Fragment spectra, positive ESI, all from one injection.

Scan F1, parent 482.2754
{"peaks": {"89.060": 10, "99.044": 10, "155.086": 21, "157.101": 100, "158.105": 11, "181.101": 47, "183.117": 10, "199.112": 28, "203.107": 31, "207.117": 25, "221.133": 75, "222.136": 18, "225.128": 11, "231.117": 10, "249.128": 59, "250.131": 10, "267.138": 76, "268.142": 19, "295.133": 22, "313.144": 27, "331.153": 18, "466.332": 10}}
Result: C25H40NO8+; most likely C25H36O8 as [M+NH4]+. No structure assigned. (p = 0.98). Elutes at 4.1 min.
Peak assignments: 89.060 C4H9O2+; 99.044 C5H7O2+; 155.086 C12H11+; 157.101 C12H13+; 181.101 C14H13+; 183.117 C14H15+; 199.112 C14H15O+; 203.107 C13H15O2+; 207.117 C16H15+; 221.133 C17H17+; 225.128 C16H17O+; 231.117 C18H15+; 249.128 C18H17O+

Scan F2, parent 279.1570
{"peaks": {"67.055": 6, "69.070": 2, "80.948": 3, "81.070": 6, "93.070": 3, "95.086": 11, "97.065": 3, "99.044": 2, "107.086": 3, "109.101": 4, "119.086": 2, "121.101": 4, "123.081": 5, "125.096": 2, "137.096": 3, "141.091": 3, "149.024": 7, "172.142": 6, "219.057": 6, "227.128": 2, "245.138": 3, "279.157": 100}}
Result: Ion formula C14H24NaO4+; adduct and structure open. This ion alone may not settle the call. (p = 0.95). Elutes at 4.3 min.
Peak assignments: 67.055 C5H7+; 69.070 C5H9+; 81.070 C6H9+; 93.070 C7H9+; 95.086 C7H11+; 97.065 C6H9O+; 99.044 C5H7O2+; 107.086 C8H11+; 109.101 C8H13+; 119.086 C9H11+; 121.101 C9H13+; 123.081 C8H11O+; 125.096 C8H13O+; 137.096 C9H13O+; 141.091 C8H13O2+; 227.128 C12H19O4+ (loss of C2H5Na); 279.157 C14H24NaO4+ (precursor)

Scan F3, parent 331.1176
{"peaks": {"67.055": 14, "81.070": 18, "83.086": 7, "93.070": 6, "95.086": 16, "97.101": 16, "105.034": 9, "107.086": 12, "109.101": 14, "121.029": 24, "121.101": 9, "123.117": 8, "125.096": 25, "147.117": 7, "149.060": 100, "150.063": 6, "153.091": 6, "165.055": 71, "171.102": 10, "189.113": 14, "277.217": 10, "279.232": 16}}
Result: C18H19O6+; most likely C18H18O6 as [M+H]+. No structure assigned. (p = 0.94). Elutes at 4.4 min.
Peak assignments: 67.055 C5H7+; 81.070 C6H9+; 83.086 C6H11+; 93.070 C7H9+; 95.086 C7H11+; 97.101 C7H13+; 105.034 C7H5O+; 107.086 C8H11+; 109.101 C8H13+; 121.029 C7H5O2+; 121.101 C9H13+; 125.096 C8H13O+; 147.117 C11H15+; 149.060 C9H9O2+; 153.091 C9H13O2+; 165.055 C9H9O3+
Possible structures for C18H18O6 [M+H]+ (probability): 0.15 O=C(OCCOCCOC(=O)c1ccc(O)cc1)c1ccccc1 (in silico); 0.03 O=C(OCCOCCOC(=O)c1ccccc1O)c1ccccc1 (in silico); 0.82 something else

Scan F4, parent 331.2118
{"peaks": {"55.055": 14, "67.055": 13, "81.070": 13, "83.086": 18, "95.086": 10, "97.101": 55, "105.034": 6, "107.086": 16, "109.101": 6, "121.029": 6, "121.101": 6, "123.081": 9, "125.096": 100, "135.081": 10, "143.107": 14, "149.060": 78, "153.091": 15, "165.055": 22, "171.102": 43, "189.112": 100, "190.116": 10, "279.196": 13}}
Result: C17H31O6+; most likely C17H30O6 as [M+H]+. No structure assigned. (p = 0.72). Elutes at 4.4 min.
Peak assignments: 55.055 C4H7+; 67.055 C5H7+; 81.070 C6H9+; 83.086 C6H11+; 95.086 C7H11+; 97.101 C7H13+; 105.034 C7H5O+; 107.086 C8H11+; 109.101 C8H13+; 121.029 C7H5O2+; 121.101 C9H13+; 123.081 C8H11O+; 125.096 C8H13O+; 135.081 C9H11O+; 143.107 C8H15O2+; 149.060 C9H9O2+; 153.091 C9H13O2+; 165.055 C9H9O3+; 171.102 C9H15O3+; 189.112 C9H17O4+

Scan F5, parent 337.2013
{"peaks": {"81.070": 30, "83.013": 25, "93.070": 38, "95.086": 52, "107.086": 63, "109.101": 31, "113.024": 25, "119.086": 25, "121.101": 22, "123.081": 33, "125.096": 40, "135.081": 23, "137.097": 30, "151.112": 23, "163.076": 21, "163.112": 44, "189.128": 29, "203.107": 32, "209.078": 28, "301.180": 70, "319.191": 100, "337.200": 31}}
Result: Ion formula C19H29O5+; adduct and structure open. (p = 1.00). Elutes at 4.5 min.
Peak assignments: 81.070 C6H9+; 83.013 C4H3O2+; 93.070 C7H9+; 95.086 C7H11+; 107.086 C8H11+; 109.101 C8H13+; 113.024 C5H5O3+; 119.086 C9H11+; 121.101 C9H13+; 123.081 C8H11O+; 125.096 C8H13O+; 135.081 C9H11O+; 137.097 C9H13O+; 151.112 C10H15O+; 163.076 C10H11O2+; 163.112 C11H15O+; 189.128 C13H17O+; 203.107 C13H15O2+; 301.180 C19H25O3+ (loss of 2 H2O); 319.191 C19H27O4+ (loss of H2O); 337.200 C19H29O5+ (precursor)

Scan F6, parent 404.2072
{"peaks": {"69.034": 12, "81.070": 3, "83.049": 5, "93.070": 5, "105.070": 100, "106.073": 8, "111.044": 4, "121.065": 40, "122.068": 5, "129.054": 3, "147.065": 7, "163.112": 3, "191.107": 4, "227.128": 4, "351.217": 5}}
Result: C22H30NO6+; most likely C22H26O6 as [M+NH4]+. No structure assigned. (p = 0.94). Elutes at 4.5 min.
Peak assignments: 69.034 C4H5O+; 83.049 C5H7O+; 93.070 C7H9+; 105.070 C8H9+; 121.065 C8H9O+; 147.065 C6H11O4+; 191.107 C12H15O2+; 227.128 C12H19O4+
Possible structures for C22H26O6 [M+NH4]+ (probability): 0.47 Cc1ccc(C2OC3COC(c4ccc(C)cc4)OC3C(C(O)CO)O2)cc1; 0.09 Cc1ccc(C2OCC(C(O)C(O)C3COC(c4ccc(C)cc4)O3)O2)cc1; 0.04 Cc1ccccc1C1OC2COC(c3ccccc3C)OC2C(C(O)CO)O1; 0.03 Cc1ccc(C2OCC(C3OC(c4ccc(C)cc4)OC3C(O)CO)O2)cc1; 0.37 something else

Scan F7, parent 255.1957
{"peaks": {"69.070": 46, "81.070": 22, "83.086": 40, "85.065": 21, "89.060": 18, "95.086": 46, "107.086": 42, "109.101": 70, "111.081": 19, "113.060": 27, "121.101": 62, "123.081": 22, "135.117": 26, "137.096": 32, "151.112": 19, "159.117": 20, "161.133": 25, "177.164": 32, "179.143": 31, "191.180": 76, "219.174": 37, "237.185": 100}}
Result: Ion formula C15H27O3+; adduct and structure open. (p = 1.00). Elutes at 4.6 min.
Peak assignments: 69.070 C5H9+; 81.070 C6H9+; 83.086 C6H11+; 85.065 C5H9O+; 95.086 C7H11+; 107.086 C8H11+; 109.101 C8H13+; 111.081 C7H11O+; 113.060 C6H9O2+; 121.101 C9H13+; 123.081 C8H11O+; 135.117 C10H15+; 137.096 C9H13O+; 151.112 C10H15O+; 159.117 C12H15+ (loss of C3H12O3); 161.133 C12H17+ (loss of C3H10O3); 177.164 C13H21+ (loss of C2H6O3); 179.143 C12H19O+ (loss of C3H8O2); 191.180 C14H23+ (loss of CH2O2 + H2O); 219.174 C15H23O+ (loss of 2 H2O); 237.185 C15H25O2+ (loss of H2O)

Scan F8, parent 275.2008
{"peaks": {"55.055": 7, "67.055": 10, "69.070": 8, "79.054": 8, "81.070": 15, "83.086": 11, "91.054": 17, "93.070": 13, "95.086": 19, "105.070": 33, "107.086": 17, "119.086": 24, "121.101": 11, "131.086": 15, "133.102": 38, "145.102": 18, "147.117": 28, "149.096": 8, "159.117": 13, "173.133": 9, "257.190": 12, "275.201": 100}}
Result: Ion formula C18H27O2+; adduct and structure open. Likely class: Fatty Acyls. (p = 1.00). Elutes at 4.6 min.
Peak assignments: 55.055 C4H7+; 67.055 C5H7+; 69.070 C5H9+; 79.054 C6H7+; 81.070 C6H9+; 83.086 C6H11+; 91.054 C7H7+; 93.070 C7H9+; 95.086 C7H11+; 105.070 C8H9+; 107.086 C8H11+; 119.086 C9H11+; 121.101 C9H13+; 131.086 C10H11+; 133.102 C10H13+; 145.102 C11H13+; 147.117 C11H15+; 149.096 C10H13O+; 159.117 C12H15+; 173.133 C13H17+; 257.190 C18H25O+ (loss of H2O); 275.201 C18H27O2+ (precursor)

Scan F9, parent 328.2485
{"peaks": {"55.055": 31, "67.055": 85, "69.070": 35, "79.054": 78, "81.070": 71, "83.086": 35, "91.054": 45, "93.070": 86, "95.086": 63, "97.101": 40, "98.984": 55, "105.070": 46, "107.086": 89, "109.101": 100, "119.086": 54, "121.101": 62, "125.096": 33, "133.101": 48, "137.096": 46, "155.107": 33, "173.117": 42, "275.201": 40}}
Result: C18H34NO4+; most likely C18H30O4 as [M+NH4]+. No structure assigned. (p = 0.96). Elutes at 4.6 min.
Peak assignments: 55.055 C4H7+; 67.055 C5H7+; 69.070 C5H9+; 79.054 C6H7+; 81.070 C6H9+; 83.086 C6H11+; 91.054 C7H7+; 93.070 C7H9+; 95.086 C7H11+; 97.101 C7H13+; 105.070 C8H9+; 107.086 C8H11+; 109.101 C8H13+; 119.086 C9H11+; 121.101 C9H13+; 125.096 C8H13O+; 133.101 C10H13+; 137.096 C9H13O+; 155.107 C9H15O2+; 173.117 C9H17O3+; 275.201 C18H27O2+ (loss of 2 H2O + NH3)

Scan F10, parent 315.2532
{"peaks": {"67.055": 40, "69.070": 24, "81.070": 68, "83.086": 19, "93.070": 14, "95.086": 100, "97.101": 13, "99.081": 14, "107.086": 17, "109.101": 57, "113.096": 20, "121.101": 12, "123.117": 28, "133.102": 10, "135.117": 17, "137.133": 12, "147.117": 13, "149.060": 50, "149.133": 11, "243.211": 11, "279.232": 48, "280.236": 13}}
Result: C18H35O4+; most likely C18H34O4 as [M+H]+. No structure assigned. (p = 0.77). Elutes at 4.6 min.
Peak assignments: 67.055 C5H7+; 69.070 C5H9+; 81.070 C6H9+; 83.086 C6H11+; 93.070 C7H9+; 95.086 C7H11+; 97.101 C7H13+; 99.081 C6H11O+; 107.086 C8H11+; 109.101 C8H13+; 113.096 C7H13O+; 121.101 C9H13+; 123.117 C9H15+; 133.102 C10H13+; 135.117 C10H15+; 137.133 C10H17+; 147.117 C11H15+; 149.133 C11H17+; 243.211 C18H27+ (loss of H8O4); 279.232 C18H31O2+ (loss of 2 H2O)
Possible structures for C18H34O4 [M+H]+ (probability): 0.10 18-hydroxy-(9,10)-epoxy-octadecanoate, O=C(O)CCCCCCCC1OC1CCCCCCCCO; 0.90 something else

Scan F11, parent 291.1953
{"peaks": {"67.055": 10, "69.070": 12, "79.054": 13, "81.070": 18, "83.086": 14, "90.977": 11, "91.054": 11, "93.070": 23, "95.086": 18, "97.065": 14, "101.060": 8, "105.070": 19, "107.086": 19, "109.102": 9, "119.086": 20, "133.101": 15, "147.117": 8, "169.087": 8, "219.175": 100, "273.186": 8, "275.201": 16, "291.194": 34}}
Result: Ion formula C18H27O3+; adduct and structure open. (p = 0.96). Elutes at 5.3 min.
Peak assignments: 67.055 C5H7+; 69.070 C5H9+; 79.054 C6H7+; 81.070 C6H9+; 83.086 C6H11+; 91.054 C7H7+; 93.070 C7H9+; 95.086 C7H11+; 97.065 C6H9O+; 101.060 C5H9O2+; 105.070 C8H9+; 107.086 C8H11+; 109.102 C8H13+; 119.086 C9H11+; 133.101 C10H13+; 147.117 C11H15+; 169.087 C9H13O3+; 219.175 C15H23O+ (loss of C3H4O2); 273.186 C18H25O2+ (loss of H2O); 291.194 C18H27O3+ (precursor)

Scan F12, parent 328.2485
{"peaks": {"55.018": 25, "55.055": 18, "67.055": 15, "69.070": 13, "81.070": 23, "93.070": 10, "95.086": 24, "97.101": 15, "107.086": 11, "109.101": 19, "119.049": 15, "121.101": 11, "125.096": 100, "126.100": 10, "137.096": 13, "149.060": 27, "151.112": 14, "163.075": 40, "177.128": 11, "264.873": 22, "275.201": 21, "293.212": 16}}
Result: C18H34NO4+; most likely C18H30O4 as [M+NH4]+. No structure assigned. (p = 0.95). Elutes at 5.4 min.
Peak assignments: 55.018 C3H3O+; 55.055 C4H7+; 67.055 C5H7+; 69.070 C5H9+; 81.070 C6H9+; 93.070 C7H9+; 95.086 C7H11+; 97.101 C7H13+; 107.086 C8H11+; 109.101 C8H13+; 119.049 C8H7O+; 121.101 C9H13+; 125.096 C8H13O+; 137.096 C9H13O+; 149.060 C9H9O2+; 151.112 C10H15O+; 163.075 C10H11O2+; 177.128 C12H17O+; 275.201 C18H27O2+ (loss of 2 H2O + NH3); 293.212 C18H29O3+ (loss of H2O + NH3)

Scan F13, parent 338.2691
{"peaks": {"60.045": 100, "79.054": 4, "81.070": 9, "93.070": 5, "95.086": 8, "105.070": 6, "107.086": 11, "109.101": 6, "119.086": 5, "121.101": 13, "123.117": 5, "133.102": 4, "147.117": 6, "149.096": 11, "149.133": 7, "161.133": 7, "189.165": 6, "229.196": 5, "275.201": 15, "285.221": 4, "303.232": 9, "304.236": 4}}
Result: Ion formula C20H36NO3+; adduct and structure open. (p = 1.00). Elutes at 5.4 min.
Peak assignments: 81.070 C6H9+; 93.070 C7H9+; 95.086 C7H11+; 105.070 C8H9+; 107.086 C8H11+; 109.101 C8H13+; 119.086 C9H11+; 121.101 C9H13+; 123.117 C9H15+; 147.117 C11H15+; 149.096 C10H13O+; 149.133 C11H17+; 161.133 C12H17+; 189.165 C14H21+; 229.196 C17H25+; 275.201 C18H27O2+ (loss of C2H9NO); 303.232 C20H31O2+ (loss of H2O + NH3)

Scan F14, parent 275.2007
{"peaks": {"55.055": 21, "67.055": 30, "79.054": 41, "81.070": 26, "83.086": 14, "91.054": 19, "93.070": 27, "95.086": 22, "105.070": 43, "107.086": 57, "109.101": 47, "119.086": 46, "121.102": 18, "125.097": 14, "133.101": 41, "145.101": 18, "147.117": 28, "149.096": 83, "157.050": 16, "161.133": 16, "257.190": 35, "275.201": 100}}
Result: Ion formula C18H27O2+; adduct and structure open. (p = 1.00) May be an in-source fragment of F12. Elutes at 5.4 min.
Peak assignments: 55.055 C4H7+; 67.055 C5H7+; 79.054 C6H7+; 81.070 C6H9+; 83.086 C6H11+; 91.054 C7H7+; 93.070 C7H9+; 95.086 C7H11+; 105.070 C8H9+; 107.086 C8H11+; 109.101 C8H13+; 119.086 C9H11+; 121.102 C9H13+; 125.097 C8H13O+; 133.101 C10H13+; 145.101 C11H13+; 147.117 C11H15+; 149.096 C10H13O+; 161.133 C12H17+; 257.190 C18H25O+ (loss of H2O); 275.201 C18H27O2+ (precursor)

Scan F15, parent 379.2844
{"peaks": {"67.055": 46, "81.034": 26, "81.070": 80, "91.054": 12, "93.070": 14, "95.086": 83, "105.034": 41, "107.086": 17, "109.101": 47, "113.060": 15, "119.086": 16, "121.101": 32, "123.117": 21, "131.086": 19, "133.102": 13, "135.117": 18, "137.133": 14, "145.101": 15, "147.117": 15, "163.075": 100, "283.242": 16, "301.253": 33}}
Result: C23H39O4+; most likely C23H38O4 as [M+H]+. No structure assigned. (p = 0.81). Elutes at 5.5 min.
Peak assignments: 67.055 C5H7+; 81.034 C5H5O+; 81.070 C6H9+; 91.054 C7H7+; 93.070 C7H9+; 95.086 C7H11+; 105.034 C7H5O+; 107.086 C8H11+; 109.101 C8H13+; 113.060 C6H9O2+; 119.086 C9H11+; 121.101 C9H13+; 123.117 C9H15+; 131.086 C10H11+; 133.102 C10H13+; 135.117 C10H15+; 137.133 C10H17+; 145.101 C11H13+; 147.117 C11H15+; 163.075 C10H11O2+; 283.242 C21H31+ (loss of C2H8O4); 301.253 C21H33O+ (loss of C2H6O3)
Possible structures for C23H38O4 [M+H]+ (probability): 0.18 Persenone A, CCCCCC=CCC=CCCCCCC=CC(=O)CC(O)COC(C)=O; 0.82 something else

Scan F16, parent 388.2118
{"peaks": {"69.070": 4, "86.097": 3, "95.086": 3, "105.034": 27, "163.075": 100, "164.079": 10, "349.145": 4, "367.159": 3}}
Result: Ion formula C22H30NO5+; adduct and structure open. (p = 0.98). Elutes at 5.6 min.
Peak assignments: 69.070 C5H9+; 105.034 C7H5O+; 163.075 C10H11O2+

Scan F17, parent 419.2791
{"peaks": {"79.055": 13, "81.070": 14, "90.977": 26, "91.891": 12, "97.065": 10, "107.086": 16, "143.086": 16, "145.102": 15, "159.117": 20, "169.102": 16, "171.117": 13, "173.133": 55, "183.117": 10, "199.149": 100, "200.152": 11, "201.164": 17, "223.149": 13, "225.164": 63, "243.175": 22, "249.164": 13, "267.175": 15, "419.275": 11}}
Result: [M+H]+ of C25H38O5. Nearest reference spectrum Simvastatin, CCC(C)(C)C(=O)OC1CC(C)C=C2C=CC(C)C(CCC3CC(O)CC(=O)O3)C21; the fit is partial, so an isomer is as likely. Belongs to Lactones. Elutes at 5.7 min.
Peak assignments: 79.055 C6H7+; 81.070 C6H9+; 97.065 C6H9O+; 107.086 C8H11+; 143.086 C11H11+; 145.102 C11H13+; 159.117 C12H15+; 169.102 C13H13+; 171.117 C13H15+; 173.133 C13H17+; 183.117 C14H15+; 199.149 C15H19+; 201.164 C15H21+; 223.149 C17H19+; 225.164 C17H21+; 243.175 C17H23O+; 419.275 C25H39O5+ (precursor)

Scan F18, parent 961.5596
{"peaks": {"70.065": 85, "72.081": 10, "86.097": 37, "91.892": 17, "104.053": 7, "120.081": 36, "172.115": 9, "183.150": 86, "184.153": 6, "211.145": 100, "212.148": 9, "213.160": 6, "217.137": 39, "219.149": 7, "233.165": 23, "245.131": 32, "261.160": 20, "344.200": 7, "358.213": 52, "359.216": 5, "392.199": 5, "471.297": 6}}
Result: C51H77N8O8S+; most likely C51H76N8O8S as [M+H]+. No structure assigned. Likely class: Carboxylic acids and derivatives. (p = 0.92). Elutes at 5.8 min.
Peak assignments: 70.065 C4H8N+; 72.081 C4H10N+; 86.097 C5H12N+; 104.053 C4H10NS+; 120.081 C8H10N+; 172.115 C9H18NS+; 183.150 C10H19N2O+; 213.160 C11H21N2O2+; 217.137 C10H21N2OS+; 219.149 C13H19N2O+; 233.165 C14H21N2O+

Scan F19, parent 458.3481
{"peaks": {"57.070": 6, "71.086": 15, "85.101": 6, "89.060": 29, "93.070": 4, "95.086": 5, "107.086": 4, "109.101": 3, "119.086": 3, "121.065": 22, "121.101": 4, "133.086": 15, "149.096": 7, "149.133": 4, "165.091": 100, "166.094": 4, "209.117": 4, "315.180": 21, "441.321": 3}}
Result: Ion formula C25H48NO6+; adduct and structure open. (p = 1.00). Elutes at 5.9 min.
Peak assignments: 57.070 C4H9+; 71.086 C5H11+; 85.101 C6H13+; 95.086 C7H11+; 121.065 C8H9O+; 121.101 C9H13+; 149.096 C10H13O+; 149.133 C11H17+; 165.091 C10H13O2+; 209.117 C12H17O3+; 315.180 C16H27O6+

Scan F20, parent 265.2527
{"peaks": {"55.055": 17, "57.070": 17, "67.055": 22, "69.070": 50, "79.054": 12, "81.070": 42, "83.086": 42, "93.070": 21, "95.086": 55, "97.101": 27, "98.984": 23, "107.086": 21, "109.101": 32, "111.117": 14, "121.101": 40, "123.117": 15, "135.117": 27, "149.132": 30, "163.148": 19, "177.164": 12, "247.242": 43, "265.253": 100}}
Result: Ion formula C18H33O+; adduct and structure open. Likely class: Fatty Acyls. (p = 1.00). Elutes at 6.0 min.
Peak assignments: 55.055 C4H7+; 57.070 C4H9+; 67.055 C5H7+; 69.070 C5H9+; 79.054 C6H7+; 81.070 C6H9+; 83.086 C6H11+; 93.070 C7H9+; 95.086 C7H11+; 97.101 C7H13+; 107.086 C8H11+; 109.101 C8H13+; 111.117 C8H15+; 121.101 C9H13+; 123.117 C9H15+; 135.117 C10H15+; 149.132 C11H17+; 163.148 C12H19+; 177.164 C13H21+ (loss of C5H12O); 247.242 C18H31+ (loss of H2O); 265.253 C18H33O+ (precursor)

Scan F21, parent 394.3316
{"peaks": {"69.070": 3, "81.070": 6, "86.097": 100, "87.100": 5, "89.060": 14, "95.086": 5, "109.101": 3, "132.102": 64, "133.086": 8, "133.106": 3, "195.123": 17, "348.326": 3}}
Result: Lipid FA 18:2 amide of leucine (C24H43NO3, [M+H]+), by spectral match. Double-bond position and branching are not determined. (N-acyl amide). Elutes at 6.7 min.
Peak assignments: 69.070 C5H9+; 81.070 C6H9+; 86.097 C5H12N+; 95.086 C7H11+; 109.101 C8H13+; 132.102 C6H14NO2+; 348.326 C23H42NO+ (loss of CH2O2)

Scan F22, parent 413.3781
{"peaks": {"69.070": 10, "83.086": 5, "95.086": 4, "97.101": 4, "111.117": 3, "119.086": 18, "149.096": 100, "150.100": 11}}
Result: Ion formula C29H49O+; adduct and structure open. Likely class: Prenol lipids. (p = 0.99). Elutes at 7.0 min.
Peak assignments: 69.070 C5H9+; 83.086 C6H11+; 119.086 C9H11+; 149.096 C10H13O+

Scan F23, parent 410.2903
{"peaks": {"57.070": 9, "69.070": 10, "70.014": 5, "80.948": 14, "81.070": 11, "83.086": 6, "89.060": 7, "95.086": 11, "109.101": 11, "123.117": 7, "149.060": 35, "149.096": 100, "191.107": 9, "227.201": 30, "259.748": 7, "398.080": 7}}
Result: Ion formula C23H40NO5+; adduct and structure open. (p = 0.90). Elutes at 7.1 min.
Peak assignments: 57.070 C4H9+; 69.070 C5H9+; 81.070 C6H9+; 83.086 C6H11+; 95.086 C7H11+; 109.101 C8H13+; 123.117 C9H15+; 149.060 C9H9O2+; 149.096 C10H13O+; 191.107 C12H15O2+; 227.201 C14H27O2+

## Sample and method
Species: Homo sapiens
Instrument: Q Exactive
Study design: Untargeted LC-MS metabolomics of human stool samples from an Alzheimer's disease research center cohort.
Material: stool
Title: U19 Stanford ADRC Samples
